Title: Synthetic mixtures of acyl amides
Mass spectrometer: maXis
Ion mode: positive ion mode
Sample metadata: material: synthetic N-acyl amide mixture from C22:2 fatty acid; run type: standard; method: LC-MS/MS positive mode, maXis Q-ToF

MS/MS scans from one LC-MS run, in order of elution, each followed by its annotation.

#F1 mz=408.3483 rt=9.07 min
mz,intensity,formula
81.0705,36,C6H9+
83.0848,6,C6H11+
84.0818,3,
88.1115,5,C5H14N+
90.0554,100,C3H8NO2+
91.0570,6,
93.0707,5,C7H9+
95.0861,50,C7H11+
97.1001,4,
105.0698,4,C8H9+
107.0852,7,C8H11+
109.1012,20,C8H13+
110.1042,4,
111.0828,2,
121.1018,7,C9H13+
123.0405,3,
123.0788,3,
123.1173,14,C9H15+
130.0823,3,
133.1027,4,
135.1174,5,C10H15+
137.1317,10,
144.0806,3,
147.1153,7,
149.1318,6,C11H17+
151.1470,3,
163.1487,5,C12H19+
175.1497,3,
223.0959,4,
237.1096,3,
251.0912,3,
277.1461,3,
301.2903,5,C22H37+ (loss of C3H9NO3)
302.2932,2,
319.2995,13,C22H39O+ (loss of C3H7NO2)
320.3061,4,
Interpretation: The ion is C25H46NO3+. Likely class: Carboxylic acids and derivatives.

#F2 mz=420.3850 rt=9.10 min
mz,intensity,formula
81.0698,15,C6H9+
86.0602,42,C4H8NO+
87.0438,11,C4H7O2+
88.1127,100,C5H14N+
91.0559,9,
93.0697,27,C7H9+
95.0865,30,C7H11+
99.0818,11,
104.0714,13,C4H10NO2+
107.0845,15,
109.1008,24,C8H13+
119.0863,9,C9H11+
121.1010,20,C9H13+
133.1019,14,C10H13+
135.1180,16,C10H15+
137.1324,9,C10H17+
144.0808,15,
149.1337,11,C11H17+
151.1124,13,C10H15O+
156.1380,10,C9H18NO+
159.1170,9,C12H15+
163.1479,11,C12H19+
170.1529,10,
180.1751,14,C12H22N+
198.1867,11,
208.1714,12,
226.1815,23,C13H24NO2+ (loss of C14H26)
235.2061,53,C16H27O+ (loss of C11H23NO)
236.2095,9,
296.2600,10,C18H34NO2+ (loss of C9H16)
315.2672,9,
322.3113,87,C21H40NO+ (loss of C6H10O)
323.3140,22,
333.2792,28,C22H37O2+ (loss of C5H13N)
402.3754,12,C27H48NO+ (loss of H2O)
420.3871,28,precursor
Interpretation: The ion is C27H50NO2+.

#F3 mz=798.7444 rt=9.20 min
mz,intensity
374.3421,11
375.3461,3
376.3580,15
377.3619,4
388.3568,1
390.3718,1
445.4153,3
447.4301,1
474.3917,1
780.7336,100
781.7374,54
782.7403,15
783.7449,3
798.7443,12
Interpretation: Unknown.

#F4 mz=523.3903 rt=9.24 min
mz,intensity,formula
118.0652,2,
130.0654,5,C9H8N+
132.0812,5,C9H10N+
142.0657,1,
144.0810,4,
146.0604,17,C9H8NO+
147.0638,2,
159.0922,33,C10H11N2+
160.0953,4,
170.0605,3,
187.0879,1,
188.0713,100,C11H10NO2+
189.0747,13,
190.0766,1,
205.0979,16,C11H13N2O2+
206.1013,2,
477.3852,3,
Interpretation: The ion is C33H51N2O3+.

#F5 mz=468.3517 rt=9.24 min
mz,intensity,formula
81.0705,2,
95.0851,5,C7H11+
102.0545,6,C4H8NO2+
104.0529,40,C4H10NS+
105.0567,2,
106.0481,2,
107.0857,2,
109.1023,3,
121.1010,1,
123.0421,1,
123.1169,2,
133.0321,54,C5H9O2S+
134.0351,5,
135.0300,2,
135.1184,2,
137.1329,1,
144.0818,2,
147.1170,1,
148.0040,5,
150.0587,100,C5H12NO2S+
151.0623,6,
152.0564,5,
295.1565,1,
301.2873,1,
319.3014,3,
320.3008,1,
374.3456,4,
375.3440,1,
420.3478,27,C26H46NO3+ (loss of CH4S)
421.3527,9,
422.3548,2,
Interpretation: C27H50NO3S+; most likely C27H49NO3S as [M+H]+. No structure assigned.

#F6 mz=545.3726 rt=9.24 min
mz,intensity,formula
95.0875,1,
109.1017,1,C8H13+
123.0412,1,C5H8NaO2+
144.0838,1,
177.0961,1,
181.0756,4,C12H9N2+
182.0584,1,C10H9NNaO+
182.0773,1,
195.0984,1,
196.1699,1,C12H22NO+
208.0436,11,
209.0455,1,
209.0826,1,
210.0527,3,C11H9NNaO2+
225.0699,9,
226.0726,1,
227.0798,17,C11H12N2NaO2+
228.0819,3,
237.1212,1,
255.1213,1,
277.1390,1,
319.3057,1,
329.1483,1,
359.2917,1,C22H40NaO2+ (loss of C11H10N2O)
442.3719,1,
459.3765,1,
487.4200,1,
513.3438,1,C32H46N2NaO2+ (loss of CH4O)
543.2638,1,
543.4047,1,
545.3734,100,precursor
Interpretation: C33H50N2NaO3+; most likely C33H50N2O3 as [M+Na]+. No structure assigned. Another ion of the same compound would help confirm this.

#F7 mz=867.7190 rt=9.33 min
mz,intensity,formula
116.0708,57,C5H10NO2+
117.0739,3,
319.3005,1,
388.3584,5,C26H46NO+
389.3618,1,
434.3640,100,C27H48NO3+
435.3672,29,
436.3713,5,
Interpretation: The ion is C54H95N2O6+.

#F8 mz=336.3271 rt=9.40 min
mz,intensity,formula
79.0543,14,C6H7+
81.0701,60,C6H9+
83.0858,56,C6H11+
86.0612,11,C4H8NO+
93.0700,31,C7H9+
95.0856,100,C7H11+
97.0647,19,C6H9O+
97.1012,27,C7H13+
100.0757,25,C5H10NO+
105.0698,19,C8H9+
107.0852,36,C8H11+
109.1011,76,C8H13+
111.0805,20,C7H11O+
111.1166,14,C8H15+
114.0922,29,C6H12NO+
119.0856,32,C9H11+
121.1014,38,C9H13+
123.1168,28,C9H15+
125.0966,12,C8H13O+
128.1067,21,C7H14NO+
133.1016,40,C10H13+
135.1170,39,C10H15+
137.0966,13,C9H13O+ (loss of C13H29N)
137.1334,10,C10H17+ (loss of C12H25NO)
139.1115,15,C9H15O+ (loss of C13H27N)
142.1252,14,
147.1174,20,C11H15+ (loss of C11H27NO)
149.1321,18,C11H17+ (loss of C11H25NO)
151.1491,10,C11H19+ (loss of C11H23NO)
156.1402,11,
161.1333,21,C12H17+ (loss of C10H25NO)
163.1485,12,C12H19+ (loss of C10H23NO)
175.1482,15,C13H19+ (loss of C9H23NO)
301.2887,16,C22H37+ (loss of H2O + NH3)
319.3013,42,C22H39O+ (loss of NH3)
320.3054,10,
Interpretation: C22H42NO+; most likely C22H41NO as [M+H]+. No structure assigned.

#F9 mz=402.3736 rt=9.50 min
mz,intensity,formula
79.0548,27,C6H7+
81.0700,27,C6H9+
88.1124,100,C5H14N+
91.0540,25,C7H7+
93.0699,64,C7H9+
95.0856,35,C7H11+
105.0700,25,C8H9+
107.0858,55,C8H11+
109.1010,24,C8H13+
119.0855,22,C9H11+
121.1014,84,C9H13+
122.1043,10,
133.1015,32,C10H13+
135.1169,75,C10H15+
145.1011,10,C11H13+
147.1171,24,C11H15+
149.1329,44,C11H17+
156.1388,31,C9H18NO+
161.1329,18,C12H17+
163.1477,25,C12H19+
170.1543,31,C10H20NO+
175.1489,13,C13H19+
177.1642,16,C13H21+
184.1695,25,C11H22NO+
191.1784,11,
198.1852,18,C12H24NO+
212.2014,16,C13H26NO+ (loss of C14H22)
226.2177,17,C14H28NO+ (loss of C13H20)
240.2320,14,C15H30NO+ (loss of C12H18)
254.2495,11,
268.2643,12,C17H34NO+ (loss of C10H14)
315.2690,36,C22H35O+ (loss of C5H13N)
318.2787,10,C21H36NO+ (loss of C6H12)
332.2954,11,C22H38NO+ (loss of C5H10)
374.3421,13,C25H44NO+ (loss of C2H4)
402.3733,64,precursor
Interpretation: The ion is C27H48NO+.

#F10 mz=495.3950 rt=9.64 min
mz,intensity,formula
81.0704,1,C6H9+
95.0860,2,C7H11+
118.0648,2,C8H8N+
130.0652,9,C9H8N+
131.0677,1,
132.0441,4,C8H6NO+
132.0811,9,C9H10N+
133.0841,1,
142.0657,3,C10H8N+
144.0806,1,
148.0758,4,C9H10NO+
159.0920,68,C10H11N2+
160.0760,100,C10H10NO+
161.0793,11,
177.1027,45,C10H13N2O+
178.1053,6,
319.3016,2,
477.3840,12,C32H49N2O+ (loss of H2O)
478.3873,5,
495.3947,7,precursor
Interpretation: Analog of FA 24:1 amide of serotonin; mass difference -30.0470, -C2H6. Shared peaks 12, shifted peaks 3. So [M+H]+ of C32H50N2O2.

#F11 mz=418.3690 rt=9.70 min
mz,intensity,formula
81.0696,18,C6H9+
85.0650,9,C5H9O+
88.1124,100,C5H14N+
93.0703,9,C7H9+
95.0493,14,C6H7O+
95.0852,28,C7H11+
107.0861,20,C8H11+
109.1014,11,C8H13+
119.0854,19,C9H11+
121.0650,25,C8H9O+
121.1031,13,
123.0803,11,C8H11O+
123.1163,9,C9H15+
135.1166,12,C10H15+
144.0814,14,
145.1004,12,C11H13+
147.1167,9,C11H15+
149.0959,14,C10H13O+
151.1121,90,C10H15O+
152.1161,12,
165.1280,78,C11H17O+
166.1306,10,
170.1544,16,C10H20NO+
179.1459,15,
180.1763,34,
194.1913,22,C13H24N+
198.1862,14,C12H24NO+
208.1691,12,C13H22NO+
226.1816,11,
233.1928,9,
280.2631,9,C18H34NO+ (loss of C9H14O)
304.2698,10,
306.2790,15,C20H36NO+ (loss of C7H12O)
331.2651,48,C22H35O2+ (loss of C5H13N)
332.2683,10,
418.3681,15,precursor
Interpretation: The ion is C27H48NO2+.
